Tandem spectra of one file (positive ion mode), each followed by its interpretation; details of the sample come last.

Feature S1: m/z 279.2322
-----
55.0549: 7 "C4H7+"
57.0706: 4 "C4H9+"
67.0548: 84 "C5H7+"
68.0581: 3
69.0705: 12 "C5H9+"
79.0547: 6 "C6H7+"
81.0704: 100 "C6H9+"
82.0737: 4
83.0860: 7 "C6H11+"
91.0547: 3 "C7H7+"
93.0702: 13 "C7H9+"
95.0859: 87 "C7H11+"
96.0892: 3
97.0652: 3 "C6H9O+"
97.1015: 4 "C7H13+"
105.0704: 4 "C8H9+"
107.0858: 12 "C8H11+"
109.1014: 40 "C8H13+"
119.0855: 6 "C9H11+"
121.1013: 10
123.0803: 3 "C8H11O+"
123.1169: 18 "C9H15+"
131.0854: 4 "C10H11+"
133.1011: 5 "C10H13+"
135.1168: 10 "C10H15+"
137.1325: 8 "C10H17+"
145.1012: 4 "C11H13+"
147.1170: 5 "C11H15+"
149.0232: 8
149.0963: 3 "C10H13O+"
149.1325: 6 "C11H17+"
159.1169: 3
161.1326: 3
163.1116: 3 "C11H15O+"
173.1326: 6
279.2316: 3 "precursor"
-----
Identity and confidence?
C18H32O3, seen as [M+H-H2O]+: FA 18:2;O. Class: fatty acid. Elutes at 7.2 min.

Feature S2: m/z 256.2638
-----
55.0548: 1 "C4H7+"
57.0706: 10 "C4H9+"
67.0546: 1
69.0705: 4 "C5H9+"
71.0497: 1
71.0860: 5 "C5H11+"
72.0814: 2 "C4H10N+"
74.0606: 3 "C3H8NO+"
81.0704: 3 "C6H9+"
83.0860: 3 "C6H11+"
85.1016: 2 "C6H13+"
88.0761: 18 "C4H10NO+"
93.0703: 1 "C7H9+"
95.0859: 2 "C7H11+"
97.0650: 1
97.1015: 2 "C7H13+"
100.0759: 1 "C5H10NO+"
102.0916: 9 "C5H12NO+"
107.0856: 1 "C8H11+"
109.1013: 1 "C8H13+"
115.9643: 1
116.1073: 4 "C6H14NO+"
121.1013: 2
123.1173: 1 "C9H15+"
130.1226: 1 "C7H16NO+"
135.1170: 1
147.1167: 1
199.1480: 1
200.2007: 1
233.9000: 2
256.2633: 100 "precursor"
-----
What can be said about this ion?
[M+H]+, C16H33NO, CCCCCCCCCCCCCCCC(N)=O, Palmitamide [level 2] The spectrum does not place double bonds or branches. Elutes at 7.2 min.

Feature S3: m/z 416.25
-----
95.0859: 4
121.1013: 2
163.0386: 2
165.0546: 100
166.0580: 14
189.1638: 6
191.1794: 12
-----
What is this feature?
Unknown. Elutes at 7.2 min.

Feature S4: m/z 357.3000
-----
55.0550: 34 "C4H7+"
57.0341: 10 "C3H5O+"
57.0706: 42 "C4H9+"
67.0549: 49 "C5H7+"
69.0705: 88 "C5H9+"
71.0861: 29 "C5H11+"
79.0548: 26 "C6H7+"
81.0704: 100 "C6H9+"
83.0861: 64 "C6H11+"
85.0654: 5 "C5H9O+"
85.1016: 17 "C6H13+"
93.0702: 42 "C7H9+"
95.0859: 86 "C7H11+"
97.0652: 33 "C6H9O+"
97.1014: 54 "C7H13+"
107.0860: 52 "C8H11+"
109.1013: 46 "C8H13+"
111.0808: 9 "C7H11O+"
111.1170: 17 "C8H15+"
115.9641: 8
121.1012: 93
123.1169: 20 "C9H15+"
125.0960: 5 "C8H13O+"
135.1170: 91 "C10H15+"
139.1118: 8 "C9H15O+"
147.1174: 5
149.1324: 40 "C11H17+"
153.1274: 6 "C10H17O+"
159.1169: 6
163.1483: 7 "C12H19+"
165.1640: 7 "C12H21+"
177.1641: 14 "C13H21+"
247.2426: 16 "C18H31+"
265.2535: 7 "C18H33O+ loss of C3H8O3"
335.1878: 7
341.9839: 5
-----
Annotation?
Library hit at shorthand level: MG 18:1 | C21H40O4 | [M+H]+. Belongs to monoacylglycerol. Elutes at 6.7 min.

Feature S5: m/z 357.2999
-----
55.0549: 24 "C4H7+"
57.0341: 11 "C3H5O+"
57.0706: 36 "C4H9+"
60.0452: 7
67.0548: 41 "C5H7+"
69.0704: 70 "C5H9+"
71.0860: 31 "C5H11+"
74.0606: 24
79.0547: 24 "C6H7+"
81.0704: 59 "C6H9+"
83.0859: 68 "C6H11+"
85.1015: 17 "C6H13+"
93.0702: 40 "C7H9+"
95.0859: 72 "C7H11+"
97.0650: 25 "C6H9O+"
97.1015: 47 "C7H13+"
107.0858: 42 "C8H11+"
109.1014: 41 "C8H13+"
111.0808: 14 "C7H11O+"
111.1169: 16 "C8H15+"
115.9643: 4
121.1013: 100
123.1169: 15 "C9H15+"
125.0962: 9 "C8H13O+"
129.0545: 4
135.1167: 70 "C10H15+"
137.1327: 4 "C10H17+"
139.1117: 4 "C9H15O+"
149.1325: 31 "C11H17+"
163.1480: 13 "C12H19+"
177.1642: 5 "C13H21+"
191.0009: 4
191.1795: 4 "C14H23+"
247.2420: 19 "C18H31+"
265.2522: 4 "C18H33O+ loss of C3H8O3"
335.0570: 5
-----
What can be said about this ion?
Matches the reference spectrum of MG 18:1: C21H40O4, ion [M+H]+. Class: monoacylglycerol. Elutes at 6.1 min.

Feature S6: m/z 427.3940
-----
55.0550: 16
57.0706: 33
67.0550: 16
69.0705: 40 "C5H9+"
71.0861: 9
81.0704: 59 "C6H9+"
83.0860: 26
93.0703: 27 "C7H9+"
95.0860: 100 "C7H11+"
97.0653: 20
97.1016: 26
105.0700: 12
107.0859: 52 "C8H11+"
109.0653: 14
109.1015: 97 "C8H13+"
111.1172: 10
119.0857: 21
121.1013: 52
123.1170: 51 "C9H15+"
127.1120: 10
133.1012: 22 "C10H13+"
135.1169: 61 "C10H15+"
137.1326: 25 "C10H17+"
145.1011: 8
147.1167: 23 "C11H15+"
149.1326: 55 "C11H17+"
161.1326: 32 "C12H17+"
163.1482: 34
173.1324: 8
175.1482: 15
177.1641: 14
179.1428: 17
189.1635: 19
191.1797: 36 "C14H23+"
203.1795: 20 "C15H23+"
205.1951: 10
-----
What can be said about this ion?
Formula C30H50O, ion [M+H]+. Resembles lanosterol (CC(C)=CCCC(C)C1CCC2(C)C3=C(CCC12C)C1(C)CCC(O)C(C)(C)C1CC3) but not peak for peak; possibly an isomer. Elutes at 7.8 min.

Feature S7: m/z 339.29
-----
55.0551: 56 "C4H7+"
57.0344: 40 "C3H5O+"
57.0707: 40 "C4H9+"
64.0784: 9
67.0550: 44 "C5H7+"
69.0706: 100 "C5H9+"
70.0740: 4
71.0498: 4 "C4H7O+"
71.0863: 22 "C5H11+"
79.0549: 13 "C6H7+"
81.0705: 62 "C6H9+"
83.0497: 3 "C5H7O+"
83.0862: 76 "C6H11+"
85.0654: 4 "C5H9O+"
85.1018: 12 "C6H13+"
93.0705: 24 "C7H9+"
95.0861: 69 "C7H11+"
96.0894: 4
97.0654: 11 "C6H9O+"
97.1017: 52 "C7H13+"
99.0811: 4 "C6H11O+"
107.0861: 23 "C8H11+"
109.1017: 33 "C8H13+"
111.0810: 7 "C7H11O+"
111.1172: 15 "C8H15+"
121.1016: 37
123.1173: 13 "C9H15+"
125.0968: 6 "C8H13O+"
135.1171: 26 "C10H15+"
139.1115: 5 "C9H15O+"
149.1327: 13 "C11H17+"
163.1484: 3 "C12H19+"
176.9857: 3
191.0008: 4
247.2424: 3 "C18H31+ loss of C3H8O3"
339.2915: 9 "precursor"
-----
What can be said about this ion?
[M+H-H2O]+ of MG 18:1, C21H40O4; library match, given at the level the spectrum supports. Elutes at 7.5 min.

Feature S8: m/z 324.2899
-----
55.0549: 3 "C4H7+"
62.0607: 100 "C2H8NO+"
63.9339: 3
67.0548: 10 "C5H7+"
69.0704: 5 "C5H9+"
79.0548: 2 "C6H7+"
81.0704: 13 "C6H9+"
83.0861: 4 "C6H11+"
93.0704: 3 "C7H9+"
95.0859: 13 "C7H11+"
97.1016: 2 "C7H13+"
107.0859: 2 "C8H11+"
109.1014: 7 "C8H13+"
121.1012: 3
123.1170: 3 "C9H15+"
133.1013: 2 "C10H13+"
147.1165: 2 "C11H15+"
306.2791: 4 "C20H36NO+ loss of H2O"
-----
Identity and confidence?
[M+H]+ of NAE 18:2, C20H37NO2; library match, given at the level the spectrum supports. Elutes at 6.5 min.

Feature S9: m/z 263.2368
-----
55.0549: 14 "C4H7+"
57.0706: 17 "C4H9+"
67.0548: 66 "C5H7+"
69.0705: 19 "C5H9+"
71.0861: 9 "C5H11+"
79.0546: 13 "C6H7+"
81.0704: 100 "C6H9+"
83.0495: 7 "C5H7O+"
83.0861: 20 "C6H11+"
85.0654: 7 "C5H9O+"
85.1017: 8
91.0547: 10 "C7H7+"
93.0703: 24 "C7H9+"
95.0859: 94 "C7H11+"
97.0651: 10 "C6H9O+"
97.1014: 9 "C7H13+"
99.0808: 8 "C6H11O+"
105.0703: 12 "C8H9+"
107.0859: 22 "C8H11+"
109.1014: 60 "C8H13+"
119.0857: 17 "C9H11+"
121.1013: 25
123.1170: 24 "C9H15+"
133.1010: 24 "C10H13+"
135.1168: 14 "C10H15+"
137.1325: 10 "C10H17+"
147.1168: 19 "C11H15+"
149.1326: 10 "C11H17+"
151.1482: 7
161.1326: 17 "C12H17+"
163.1481: 10
165.1641: 8
175.1483: 12 "C13H19+ loss of C5H12O"
203.1790: 6
245.2263: 27
263.2365: 22 "precursor"
-----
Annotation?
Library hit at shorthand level: FA 18:2 | C18H32O2 | [M+H-H2O]+. Elutes at 6.2 min.

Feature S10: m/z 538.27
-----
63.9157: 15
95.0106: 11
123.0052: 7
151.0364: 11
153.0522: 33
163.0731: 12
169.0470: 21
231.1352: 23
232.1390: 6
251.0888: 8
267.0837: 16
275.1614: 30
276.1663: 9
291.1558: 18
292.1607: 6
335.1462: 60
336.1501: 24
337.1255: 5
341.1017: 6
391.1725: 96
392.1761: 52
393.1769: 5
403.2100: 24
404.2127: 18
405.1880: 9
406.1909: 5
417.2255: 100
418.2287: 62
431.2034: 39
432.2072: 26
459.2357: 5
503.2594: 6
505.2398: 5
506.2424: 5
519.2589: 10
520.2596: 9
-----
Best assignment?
Unassigned. Elutes at 6.3 min.

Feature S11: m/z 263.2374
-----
55.0550: 14 "C4H7+"
57.0706: 12 "C4H9+"
67.0549: 78 "C5H7+"
69.0706: 26 "C5H9+"
71.0862: 8 "C5H11+"
79.0549: 17 "C6H7+"
81.0705: 100 "C6H9+"
82.0738: 4
83.0861: 21 "C6H11+"
85.0652: 3 "C5H9O+"
91.0547: 12 "C7H7+"
93.0704: 27 "C7H9+"
95.0860: 85 "C7H11+"
96.0895: 4
97.0653: 7 "C6H9O+"
97.1017: 11 "C7H13+"
99.0808: 4 "C6H11O+"
105.0702: 10 "C8H9+"
107.0859: 19 "C8H11+"
109.1016: 46 "C8H13+"
111.0808: 5 "C7H11O+"
119.0859: 14 "C9H11+"
121.1014: 19
123.1170: 24 "C9H15+"
133.1013: 18 "C10H13+"
135.1170: 12 "C10H15+"
137.1325: 9 "C10H17+"
147.1170: 13 "C11H15+"
149.1326: 10 "C11H17+"
151.1484: 4
161.1326: 12 "C12H17+"
163.1483: 6
175.1483: 9 "C13H19+ loss of C5H12O"
189.1641: 3
245.2265: 11
263.2371: 17 "precursor"
-----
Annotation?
[M+H-H2O]+ of FA 18:2, C18H32O2; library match, given at the level the spectrum supports. (fatty acid). Elutes at 7.5 min.

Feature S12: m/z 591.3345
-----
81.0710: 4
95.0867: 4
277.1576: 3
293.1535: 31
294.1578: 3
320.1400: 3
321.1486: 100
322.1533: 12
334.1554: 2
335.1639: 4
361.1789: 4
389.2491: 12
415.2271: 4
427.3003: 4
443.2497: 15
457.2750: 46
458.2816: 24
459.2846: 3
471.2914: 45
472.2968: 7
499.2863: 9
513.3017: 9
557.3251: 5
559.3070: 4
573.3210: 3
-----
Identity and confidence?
Unknown. Elutes at 8.1 min.

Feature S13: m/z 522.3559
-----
60.0814: 7 "C3H10N+"
86.0969: 23 "C5H12N+"
104.1073: 75 "C5H14NO+"
124.9999: 8 "C2H6O4P+"
184.0733: 100 "C5H15NO4P+"
185.0766: 2
-----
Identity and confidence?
LPC 18:1, C26H52NO7P, [M+H]+; lysophosphatidylcholine by its class-specific fragments. Elutes at 6.2 min.

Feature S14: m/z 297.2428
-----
55.0550: 40 "C4H7+"
57.0343: 5
57.0706: 43 "C4H9+"
67.0549: 69 "C5H7+"
69.0705: 94 "C5H9+"
71.0863: 24 "C5H11+"
79.0547: 23 "C6H7+"
81.0704: 92 "C6H9+"
83.0497: 9 "C5H7O+"
83.0861: 88 "C6H11+"
85.1017: 12 "C6H13+"
91.0549: 9 "C7H7+"
93.0704: 43 "C7H9+"
95.0860: 100 "C7H11+"
97.0652: 34 "C6H9O+"
97.1016: 55 "C7H13+"
101.0601: 7
107.0859: 50 "C8H11+"
109.1015: 58 "C8H13+"
111.0806: 19 "C7H11O+"
111.1171: 17 "C8H15+"
115.0757: 6
119.0860: 9 "C9H11+"
121.1014: 76
123.1170: 28 "C9H15+"
125.0963: 11 "C8H13O+"
133.1015: 15 "C10H13+"
135.1169: 59 "C10H15+"
137.1330: 7 "C10H17+"
139.1117: 9 "C9H15O+"
147.1167: 6 "C11H15+"
149.1326: 31 "C11H17+"
159.1172: 5 "C12H15+"
163.1483: 8 "C12H19+"
205.1952: 11
223.2060: 8
-----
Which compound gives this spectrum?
C18H32O3, seen as [M+H]+: FA 18:2;O. Only the carbons, unsaturation and extra oxygens of the chain are known. Elutes at 6.6 min.

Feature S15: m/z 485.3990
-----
57.0705: 16
69.0704: 100 "C5H9+"
81.0704: 30 "C6H9+"
83.0861: 25 "C6H11+"
93.0703: 12 "C7H9+"
95.0859: 58 "C7H11+"
107.0858: 34 "C8H11+"
109.1015: 64 "C8H13+"
111.1170: 30
119.0857: 20 "C9H11+"
121.1013: 35
123.1170: 32 "C9H15+"
133.1012: 21 "C10H13+"
135.1168: 50 "C10H15+"
137.1325: 16 "C10H17+"
145.1012: 16 "C11H13+"
147.1168: 26 "C11H15+"
149.1323: 24 "C11H17+"
159.1167: 28 "C12H15+"
161.1324: 32 "C12H17+"
163.1480: 16 "C12H19+"
173.1325: 22
175.1479: 18 "C13H19+"
185.1320: 15
187.1481: 18 "C14H19+"
189.1634: 14 "C14H21+"
199.1477: 14
201.1636: 15 "C15H21+"
203.1801: 13 "C15H23+"
213.1635: 12
215.1798: 15 "C16H23+"
229.1949: 46
255.2109: 25
269.2260: 24
287.2373: 13
297.2572: 18
-----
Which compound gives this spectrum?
C32H52O3, [M+H]+: 4,5,9,9,13,20,20-heptamethyl-24-oxahexacyclo[17.3.2.0<1,18>.0<4,17>.0<5,14>.0< 8,13>]tetracos-10-yl acetate or an isomer (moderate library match). CC1(C)C(OC(C)=O)CCC2(C)C1CCC1(C)C2CCC2C3C4OCC3(CCC4(C)C)CCC21C. Elutes at 7.7 min.

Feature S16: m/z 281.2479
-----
55.0550: 46 "C4H7+"
57.0706: 31 "C4H9+"
67.0549: 35 "C5H7+"
69.0705: 100 "C5H9+"
71.0862: 17 "C5H11+"
79.0548: 12 "C6H7+"
81.0705: 74 "C6H9+"
83.0498: 6 "C5H7O+"
83.0861: 81 "C6H11+"
85.0654: 7 "C5H9O+"
91.0546: 11 "C7H7+"
93.0704: 24 "C7H9+"
95.0860: 71 "C7H11+"
97.0653: 12 "C6H9O+"
97.1016: 74 "C7H13+"
105.0701: 11 "C8H9+"
107.0858: 24 "C8H11+"
109.1015: 49 "C8H13+"
111.0808: 11
111.1172: 19 "C8H15+"
119.0857: 20 "C9H11+"
121.1015: 25
123.0809: 7
123.1170: 24 "C9H15+"
125.0965: 7
133.1014: 25 "C10H13+"
135.1169: 21 "C10H15+"
137.1330: 9 "C10H17+"
147.1170: 23 "C11H15+"
149.1324: 17 "C11H17+"
161.1327: 12
163.1480: 10 "C12H19+"
175.1482: 11
189.1641: 7
245.2265: 12 "C18H29+ loss of 2 H2O"
263.2372: 7 "C18H31O+ loss of H2O"
-----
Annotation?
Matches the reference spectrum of FA 18:2: C18H32O2, ion [M+H]+. Compound class: fatty acid. Elutes at 6.8 min.

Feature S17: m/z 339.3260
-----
55.0549: 42 "C4H7+"
57.0341: 5 "C3H5O+"
57.0706: 100 "C4H9+"
67.0548: 36 "C5H7+"
69.0704: 97 "C5H9+"
71.0496: 5
71.0861: 78 "C5H11+"
81.0703: 91 "C6H9+"
83.0860: 92 "C6H11+"
84.0892: 5
85.0288: 5
85.1016: 41 "C6H13+"
93.0701: 26 "C7H9+"
95.0858: 96 "C7H11+"
97.0652: 18 "C6H9O+"
97.1015: 71 "C7H13+"
100.0757: 9
102.0553: 50
107.0857: 32 "C8H11+"
109.1013: 51 "C8H13+"
111.0805: 17 "C7H11O+"
111.1170: 25 "C8H15+"
114.0913: 10
121.1013: 42
123.1171: 26 "C9H15+"
125.0961: 12 "C8H13O+"
133.1012: 10
135.1167: 39 "C10H15+"
137.1318: 5
139.1115: 14 "C9H15O+"
147.1160: 4
149.1321: 25 "C11H17+"
153.1267: 9
161.1321: 5
163.1483: 10 "C12H19+"
191.0007: 10
-----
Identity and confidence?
FA 22:1, C22H42O2, [M+H]+ (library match). Double-bond position and branching are not determined. Elutes at 7.7 min.

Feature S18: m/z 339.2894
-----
55.0550: 55 "C4H7+"
57.0342: 36 "C3H5O+"
57.0706: 40 "C4H9+"
67.0548: 45 "C5H7+"
69.0705: 100 "C5H9+"
71.0497: 4 "C4H7O+"
71.0861: 23 "C5H11+"
79.0547: 13 "C6H7+"
81.0704: 60 "C6H9+"
83.0860: 93 "C6H11+"
85.0651: 5 "C5H9O+"
85.1016: 11 "C6H13+"
93.0704: 23 "C7H9+"
95.0859: 72 "C7H11+"
97.0652: 11 "C6H9O+"
97.1016: 58 "C7H13+"
99.0807: 2 "C6H11O+"
107.0859: 20 "C8H11+"
109.1015: 33 "C8H13+"
111.0808: 11 "C7H11O+"
111.1171: 15 "C8H15+"
121.1013: 37
123.1172: 12 "C9H15+"
125.0960: 4 "C8H13O+"
132.9955: 4
135.1168: 29 "C10H15+"
149.1325: 13 "C11H17+"
163.1479: 4 "C12H19+"
171.0108: 4
173.0275: 2
176.9853: 10
187.0062: 4
191.0009: 21
205.0160: 2
247.2419: 2 "C18H31+ loss of C3H8O3"
339.2897: 10 "precursor"
-----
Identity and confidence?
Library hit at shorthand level: MG 18:1 | C21H40O4 | [M+H-H2O]+. Elutes at 6.1 min.

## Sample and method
Sample origin: Euphorbiaceae
Instrument: Q-Exactive Plus
Preparation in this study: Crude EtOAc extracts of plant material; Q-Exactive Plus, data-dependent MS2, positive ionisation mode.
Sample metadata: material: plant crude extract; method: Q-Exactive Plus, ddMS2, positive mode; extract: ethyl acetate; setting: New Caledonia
Title: New Caledonian Euphorbiaceae part1
Accession: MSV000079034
